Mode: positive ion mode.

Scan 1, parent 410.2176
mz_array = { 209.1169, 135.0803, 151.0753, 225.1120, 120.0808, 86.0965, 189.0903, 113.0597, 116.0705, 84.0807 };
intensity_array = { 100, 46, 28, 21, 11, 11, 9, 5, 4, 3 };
ann = ["C12H17O3+", "C9H11O+", "C9H11O2+", "C12H17O4+", "", "", "C12H13O2+", "C6H9O2+", "", ""]
ID: C21H32NO7+; most likely C21H28O7 as [M+NH4]+. No structure assigned. Class: Benzene and substituted derivatives. Estimated probability 0.97. RT = 178 s.
Possible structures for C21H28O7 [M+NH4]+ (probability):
CC(C)(c1ccc(OCC(O)CO)cc1)c1ccc(OCC(O)COO)cc1 (in silico): 0.09
CC(C)(c1ccc(OCC(O)CO)cc1)c1ccc(OCC(CO)OO)cc1 (in silico): 0.03
CC(C)(c1ccc(OCC(O)CO)cc1)c1ccc(OCC(O)CO)cc1O (in silico): 0.03
not listed: 0.85

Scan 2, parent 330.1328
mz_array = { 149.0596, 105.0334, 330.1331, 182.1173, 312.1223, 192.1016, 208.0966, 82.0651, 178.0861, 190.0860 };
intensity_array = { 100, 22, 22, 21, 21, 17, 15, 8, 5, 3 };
ann = ["C9H9O2+", "C7H5O+", "C18H20NO5+ (precursor)", "C10H16NO2+", "C18H18NO4+ (loss of H2O)", "C11H14NO2+", "C11H14NO3+", "C5H8N+", "C10H12NO2+", ""]
ID: C18H20NO5+; most likely C18H19NO5 as [M+H]+. No structure assigned. Class: Benzene and substituted derivatives. Estimated probability 0.87. RT = 182 s

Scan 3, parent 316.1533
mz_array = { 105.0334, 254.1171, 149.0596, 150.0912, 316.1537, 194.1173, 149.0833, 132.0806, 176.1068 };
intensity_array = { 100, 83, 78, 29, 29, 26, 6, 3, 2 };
ann = ["C7H5O+", "C16H16NO2+ (loss of C2H6O2)", "C9H9O2+", "C9H12NO+", "C18H22NO4+ (precursor)", "C11H16NO2+", "", "", ""]
ID: C18H22NO4+; most likely C18H21NO4 as [M+H]+. No structure assigned. Estimated probability 0.86. RT = 191 s

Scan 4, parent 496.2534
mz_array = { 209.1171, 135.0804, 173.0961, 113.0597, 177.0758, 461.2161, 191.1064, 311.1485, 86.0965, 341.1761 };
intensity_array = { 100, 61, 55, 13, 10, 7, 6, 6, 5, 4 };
ann = ["C12H17O3+", "C9H11O+", "C12H13O+", "C6H9O2+", "C7H13O5+", "C25H33O8+ (loss of H2O + NH3)", "C12H15O2+", "C16H23O6+", "", ""]
ID: C25H38NO9+; most likely C25H34O9 as [M+NH4]+. No structure assigned. Class: Benzene and substituted derivatives. Estimated probability 0.99. RT = 196 s

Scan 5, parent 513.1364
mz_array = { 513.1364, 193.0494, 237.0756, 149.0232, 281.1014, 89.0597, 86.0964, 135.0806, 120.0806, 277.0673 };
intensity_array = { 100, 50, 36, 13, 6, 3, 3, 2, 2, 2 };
ann = ["C24H26NaO11+ (precursor)", "C10H9O4+", "C12H13O5+", "C8H5O3+", "C14H17O6+", "C4H9O2+", "", "", "", ""]
ID: C24H26NaO11+; most likely C24H26O11 as [M+Na]+. No structure assigned. Class: Carboxylic acids and derivatives. Estimated probability 0.99. RT = 197 s

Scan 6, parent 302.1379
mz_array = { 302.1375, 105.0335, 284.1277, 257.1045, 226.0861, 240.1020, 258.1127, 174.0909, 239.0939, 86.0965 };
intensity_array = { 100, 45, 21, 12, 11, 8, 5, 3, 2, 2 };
ann = ["C17H20NO4+ (precursor)", "C7H5O+", "C17H18NO3+ (loss of H2O)", "C15H15NO3+•", "C14H12NO2+ (loss of C3H8O2)", "C15H14NO2+ (loss of C2H6O2)", "C15H16NO3+ (loss of C2H4O)", "C11H12NO+", "", "C5H12N+"]
ID: C17H20NO4+; most likely C17H19NO4 as [M+H]+. No structure assigned. Estimated probability 0.98. RT = 198 s.
Possible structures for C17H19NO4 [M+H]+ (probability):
O=C(Oc1ccc(N(CCO)CCO)cc1)c1ccccc1 (in silico): 0.12
not listed: 0.88

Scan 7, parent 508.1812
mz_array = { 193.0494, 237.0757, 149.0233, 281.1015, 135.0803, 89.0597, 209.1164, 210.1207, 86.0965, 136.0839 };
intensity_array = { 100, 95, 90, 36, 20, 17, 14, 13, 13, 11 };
ann = ["C10H9O4+", "C12H13O5+", "C8H5O3+", "C14H17O6+", "C9H11O+", "C4H9O2+", "C12H17O3+", "", "", ""]
ID: C24H30NO11+; most likely C24H26O11 as [M+NH4]+. No structure assigned. Class: Carboxylic acids and derivatives. Estimated probability 0.96. RT = 198 s

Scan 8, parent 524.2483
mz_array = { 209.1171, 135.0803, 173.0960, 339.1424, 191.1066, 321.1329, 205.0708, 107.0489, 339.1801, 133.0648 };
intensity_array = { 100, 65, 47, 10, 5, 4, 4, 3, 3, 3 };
ann = ["C12H17O3+", "C9H11O+", "C12H13O+", "C17H23O7+", "C12H15O2+", "C17H21O6+", "", "", "", ""]
ID: C26H38NO10+; most likely C26H34O10 as [M+NH4]+. No structure assigned. Class: Benzene and substituted derivatives. Estimated probability 0.97. RT = 199 s

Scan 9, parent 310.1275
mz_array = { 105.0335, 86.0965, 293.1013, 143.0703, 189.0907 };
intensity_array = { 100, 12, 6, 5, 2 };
ann = ["C7H5O+", "C5H12N+", "C15H17O6+ (loss of NH3)", "C7H11O3+", ""]
ID: Ion formula C15H20NO6+; adduct and structure open. Estimated probability 0.97. RT = 204 s

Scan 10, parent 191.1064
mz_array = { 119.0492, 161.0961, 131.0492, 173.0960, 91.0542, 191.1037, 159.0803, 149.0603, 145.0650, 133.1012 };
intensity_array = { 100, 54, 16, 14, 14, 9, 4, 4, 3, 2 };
ann = ["C8H7O+ (loss of C4H8O)", "C11H13O+ (loss of CH2O)", "C9H7O+ (loss of C3H8O)", "C12H13O+ (loss of H2O)", "C7H7+", "", "C11H11O+ (loss of CH4O)", "", "", ""]
ID: Ion formula C12H15O2+; adduct and structure open. Estimated probability 1.00. RT = 207 s

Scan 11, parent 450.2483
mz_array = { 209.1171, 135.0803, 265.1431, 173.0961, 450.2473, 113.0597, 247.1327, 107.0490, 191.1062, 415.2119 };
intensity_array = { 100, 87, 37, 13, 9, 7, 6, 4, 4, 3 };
ann = ["C12H17O3+", "C9H11O+", "C15H21O4+", "C12H13O+", "C24H36NO7+ (precursor)", "C6H9O2+", "C15H19O3+", "C7H7O+", "", ""]
ID: C24H36NO7+; most likely C24H32O7 as [M+NH4]+. No structure assigned. Estimated probability 1.00. RT = 210 s

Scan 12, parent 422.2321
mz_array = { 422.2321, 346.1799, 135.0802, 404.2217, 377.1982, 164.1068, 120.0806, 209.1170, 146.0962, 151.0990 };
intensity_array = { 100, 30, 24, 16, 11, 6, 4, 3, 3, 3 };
ann = ["C26H32NO4+ (precursor)", "C23H24NO2+ (loss of C3H8O2)", "C9H11O+", "C26H30NO3+ (loss of H2O)", "C24H27NO3+•", "C10H14NO+", "C8H10N+", "C12H17O3+", "C10H12N+", ""]
ID: Ion formula C26H32NO4+; adduct and structure open. Estimated probability 1.00. RT = 212 s

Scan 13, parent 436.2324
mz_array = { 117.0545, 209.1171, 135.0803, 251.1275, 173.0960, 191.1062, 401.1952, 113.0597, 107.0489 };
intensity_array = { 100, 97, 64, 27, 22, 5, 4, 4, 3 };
ann = ["C5H9O3+", "C12H17O3+", "C9H11O+", "C14H19O4+", "C12H13O+", "C12H15O2+", "", "", ""]
ID: C23H34NO7+; most likely C23H30O7 as [M+NH4]+. No structure assigned. Class: Benzene and substituted derivatives. Estimated probability 1.00. RT = 218 s.
Possible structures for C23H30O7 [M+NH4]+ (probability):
CC(=O)OCC(O)COc1ccc(C(C)(C)c2ccc(OCC(O)CO)cc2)cc1 (in silico): 0.20
CC(=O)OC(CO)COc1ccc(C(C)(C)c2ccc(OCC(O)CO)cc2)cc1 (in silico): 0.04
not listed: 0.76

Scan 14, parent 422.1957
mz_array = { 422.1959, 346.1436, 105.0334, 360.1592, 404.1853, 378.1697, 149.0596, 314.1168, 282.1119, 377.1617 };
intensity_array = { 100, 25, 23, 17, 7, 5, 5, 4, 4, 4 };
ann = ["C25H28NO5+ (precursor)", "C22H20NO3+ (loss of C3H8O2)", "C7H5O+", "C23H22NO3+ (loss of C2H6O2)", "C25H26NO4+ (loss of H2O)", "C23H24NO4+ (loss of C2H4O)", "C9H9O2+", "", "C17H16NO3+", "C23H23NO4+•"]
ID: C25H28NO5+; most likely C25H27NO5 as [M+H]+. No structure assigned. Class: Benzene and substituted derivatives. Estimated probability 0.97. RT = 218 s

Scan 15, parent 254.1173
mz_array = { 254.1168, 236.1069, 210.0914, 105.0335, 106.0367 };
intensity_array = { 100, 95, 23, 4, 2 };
ann = ["C16H16NO2+ (precursor)", "C16H14NO+ (loss of H2O)", "C14H12NO+ (loss of C2H4O)", "", ""]
ID: C16H16NO2+; most likely C16H15NO2 as [M+H]+. No structure assigned. Estimated probability 0.91. RT = 220 s

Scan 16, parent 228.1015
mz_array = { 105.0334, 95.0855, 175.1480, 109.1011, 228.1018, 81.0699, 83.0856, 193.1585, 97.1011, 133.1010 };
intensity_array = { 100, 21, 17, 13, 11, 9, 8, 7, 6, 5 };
ann = ["C7H5O+", "", "", "", "C14H14NO2+ (precursor)", "C6H9+", "", "", "", ""]
ID: Ion formula C14H14NO2+; adduct and structure open. Estimated probability 0.94. RT = 223 s

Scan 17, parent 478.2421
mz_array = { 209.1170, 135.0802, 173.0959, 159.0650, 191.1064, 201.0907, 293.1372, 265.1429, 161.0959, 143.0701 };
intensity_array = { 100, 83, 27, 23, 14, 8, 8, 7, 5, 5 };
ann = ["C12H17O3+", "C9H11O+", "C12H13O+", "C7H11O4+", "C12H15O2+", "C13H13O2+", "C16H21O5+", "C15H21O4+", "C11H13O+", "C7H11O3+"]
ID: C25H36NO8+; most likely C25H32O8 as [M+NH4]+. No structure assigned. Class: Benzene and substituted derivatives. Estimated probability 1.00. RT = 224 s

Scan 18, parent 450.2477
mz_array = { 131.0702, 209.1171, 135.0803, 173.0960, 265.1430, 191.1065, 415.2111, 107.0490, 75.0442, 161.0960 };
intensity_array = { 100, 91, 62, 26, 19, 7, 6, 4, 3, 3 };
ann = ["C6H11O3+", "C12H17O3+", "C9H11O+", "C12H13O+", "C15H21O4+", "C12H15O2+", "C24H31O6+ (loss of H2O + NH3)", "C7H7O+", "", ""]
ID: C24H36NO7+; most likely C24H32O7 as [M+NH4]+. No structure assigned. Class: Benzene and substituted derivatives. Estimated probability 0.98. RT = 233 s.
Possible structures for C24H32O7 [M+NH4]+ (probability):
CCC(=O)OCC(O)COc1ccc(C(C)(C)c2ccc(OCC(O)CO)cc2)cc1 (in silico): 0.16
CC(C)(c1ccc(OCC(O)COCC(O)CO)cc1)c1ccc(OCC2CO2)cc1: 0.05
not listed: 0.79

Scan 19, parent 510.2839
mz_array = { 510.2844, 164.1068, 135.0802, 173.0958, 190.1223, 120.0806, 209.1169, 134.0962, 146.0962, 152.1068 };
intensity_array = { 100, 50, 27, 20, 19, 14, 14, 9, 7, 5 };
ann = ["C30H40NO6+ (precursor)", "C10H14NO+", "C9H11O+", "C12H13O+", "C12H16NO+", "C8H10N+", "C12H17O3+", "C9H12N+", "C10H12N+", "C9H14NO+"]
ID: C30H40NO6+; most likely C30H39NO6 as [M+H]+. No structure assigned. Class: Benzene and substituted derivatives. Estimated probability 1.00. RT = 238 s

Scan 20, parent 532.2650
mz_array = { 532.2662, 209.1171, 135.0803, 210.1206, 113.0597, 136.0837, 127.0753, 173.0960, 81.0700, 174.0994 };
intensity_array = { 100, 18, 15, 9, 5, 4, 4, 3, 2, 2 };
ann = ["C30H39NNaO6+ (precursor)", "C12H17O3+", "C9H11O+", "", "C6H9O2+", "", "C7H11O2+", "C12H13O+", "C6H9+", ""]
ID: C30H39NNaO6+; most likely C30H39NO6 as [M+Na]+. No structure assigned. Class: Benzene and substituted derivatives. This ion alone may not settle the call. Estimated probability 0.93. RT = 239 s

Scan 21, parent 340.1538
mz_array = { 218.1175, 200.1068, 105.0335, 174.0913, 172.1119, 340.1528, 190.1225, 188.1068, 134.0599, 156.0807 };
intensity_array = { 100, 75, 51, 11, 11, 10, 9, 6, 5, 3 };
ann = ["C13H16NO2+", "C13H14NO+", "C7H5O+", "C11H12NO+", "C12H14N+", "C20H22NO4+ (precursor)", "C12H16NO+", "C12H14NO+", "C8H8NO+", ""]
ID: Ion formula C20H22NO4+; adduct and structure open. Estimated probability 1.00. RT = 239 s

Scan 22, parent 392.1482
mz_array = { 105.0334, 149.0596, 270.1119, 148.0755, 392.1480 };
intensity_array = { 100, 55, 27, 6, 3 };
ann = ["C7H5O+", "C9H9O2+", "C16H16NO3+", "C9H10NO+", "C23H22NO5+ (precursor)"]
ID: C23H22NO5+; most likely C23H21NO5 as [M+H]+. No structure assigned. Class: Benzene and substituted derivatives. Estimated probability 0.86. RT = 244 s

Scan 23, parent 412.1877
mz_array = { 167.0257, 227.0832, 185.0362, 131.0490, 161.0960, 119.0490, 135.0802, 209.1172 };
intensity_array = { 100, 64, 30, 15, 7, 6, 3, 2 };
ann = ["C9H8ClO+", "C12H16ClO2+", "C9H10ClO2+", "C9H7O+", "C11H13O+", "C8H7O+", "", ""]
ID: C21H31ClNO5+; most likely C21H27ClO5 as [M+NH4]+. No structure assigned. Estimated probability 0.98. RT = 245 s.
Possible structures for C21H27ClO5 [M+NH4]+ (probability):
CC(C)(c1ccc(OCC(O)CO)cc1)c1ccc(OCC(O)CCl)cc1: 0.21
not listed: 0.79

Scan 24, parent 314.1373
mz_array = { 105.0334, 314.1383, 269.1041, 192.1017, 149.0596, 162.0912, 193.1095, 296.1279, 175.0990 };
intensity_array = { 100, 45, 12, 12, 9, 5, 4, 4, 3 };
ann = ["C7H5O+", "C18H20NO4+ (precursor)", "C16H15NO3+•", "C11H14NO2+", "C9H9O2+", "C10H12NO+", "", "", ""]
ID: Ion formula probably C18H20NO4+. Estimated probability 0.58. RT = 255 s

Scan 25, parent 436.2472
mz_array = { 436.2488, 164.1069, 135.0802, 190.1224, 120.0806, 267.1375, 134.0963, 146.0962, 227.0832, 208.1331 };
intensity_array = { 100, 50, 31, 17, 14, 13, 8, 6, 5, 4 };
ann = ["C27H34NO4+ (precursor)", "C10H14NO+", "C9H11O+", "C12H16NO+", "C8H10N+", "C18H19O2+", "C9H12N+", "C10H12N+", "", "C12H18NO2+"]
ID: C27H34NO4+; most likely C27H33NO4 as [M+H]+. No structure assigned. Estimated probability 0.99. RT = 260 s

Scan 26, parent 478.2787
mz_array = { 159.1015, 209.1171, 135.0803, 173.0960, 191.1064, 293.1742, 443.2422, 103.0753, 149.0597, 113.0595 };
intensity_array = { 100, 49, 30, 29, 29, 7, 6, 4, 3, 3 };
ann = ["C8H15O3+", "C12H17O3+", "C9H11O+", "C12H13O+", "C12H15O2+", "C17H25O4+", "C26H35O6+ (loss of H2O + NH3)", "", "", ""]
ID: C26H40NO7+; most likely C26H36O7 as [M+NH4]+. No structure assigned. Class: Benzene and substituted derivatives. Estimated probability 0.99. RT = 262 s

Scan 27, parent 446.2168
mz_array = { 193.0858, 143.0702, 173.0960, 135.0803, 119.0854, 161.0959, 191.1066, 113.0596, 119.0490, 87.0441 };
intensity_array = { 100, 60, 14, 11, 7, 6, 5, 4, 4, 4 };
ann = ["C11H13O3+", "C7H11O3+", "C12H13O+", "C9H11O+", "C9H11+", "C11H13O+", "C12H15O2+", "C6H9O2+", "C8H7O+", ""]
ID: C24H32NO7+; most likely C24H28O7 as [M+NH4]+. No structure assigned. Class: Benzene and substituted derivatives. Estimated probability 0.95. RT = 264 s.
Possible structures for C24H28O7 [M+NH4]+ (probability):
C=C(C)C(=O)OCC(O)COc1ccc(C(C)(C)c2ccc(OCC(=O)O)cc2)cc1 (in silico): 0.14
not listed: 0.86

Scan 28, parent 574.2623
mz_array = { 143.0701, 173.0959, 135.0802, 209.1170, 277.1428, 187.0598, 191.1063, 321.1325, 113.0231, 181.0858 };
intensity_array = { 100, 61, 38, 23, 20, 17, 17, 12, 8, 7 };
ann = ["C7H11O3+", "C12H13O+", "C9H11O+", "C12H17O3+", "C16H21O4+", "C8H11O5+", "C12H15O2+", "C17H21O6+", "C5H5O3+", "C10H13O3+"]
ID: Ion formula C30H40NO10+; adduct and structure open. Class: Benzene and substituted derivatives. Estimated probability 0.90. RT = 268 s

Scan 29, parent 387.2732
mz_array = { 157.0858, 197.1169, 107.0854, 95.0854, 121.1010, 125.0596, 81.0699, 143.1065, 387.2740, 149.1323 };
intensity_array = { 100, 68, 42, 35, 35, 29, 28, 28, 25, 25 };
ann = ["C8H13O3+", "C11H17O3+", "C8H11+", "C7H11+", "C9H13+", "C7H9O2+", "C6H9+", "C8H15O2+", "C21H39O6+ (precursor)", "C11H17+"]
ID: C21H39O6+; most likely C21H38O6 as [M+H]+. No structure assigned. Estimated probability 0.85. RT = 270 s

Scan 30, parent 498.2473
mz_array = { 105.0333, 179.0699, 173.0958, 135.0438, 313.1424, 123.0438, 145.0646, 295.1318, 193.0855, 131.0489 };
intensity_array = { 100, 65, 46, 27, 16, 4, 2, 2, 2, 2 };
ann = ["C7H5O+", "C10H11O3+", "C12H13O+", "C8H7O2+", "C19H21O4+", "", "", "", "", ""]
ID: C28H36NO7+; most likely C28H32O7 as [M+NH4]+. No structure assigned. Class: Benzene and substituted derivatives. Estimated probability 0.95. RT = 272 s.
Possible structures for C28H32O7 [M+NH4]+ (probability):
CC(C)(c1ccc(OCC(O)CO)cc1)c1ccc(OCC(O)COC(=O)c2ccccc2)cc1 (in silico): 0.22
not listed: 0.78

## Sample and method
Organism: Homo sapiens
Mass spectrometer: Q Exactive
Sample metadata: extract: methanol-water (1:1); method: C18 reverse phase, ESI positive, Q Exactive; material: tooth powder; clinical group: no disease reported
Study: phase2 1000 teeth
Repository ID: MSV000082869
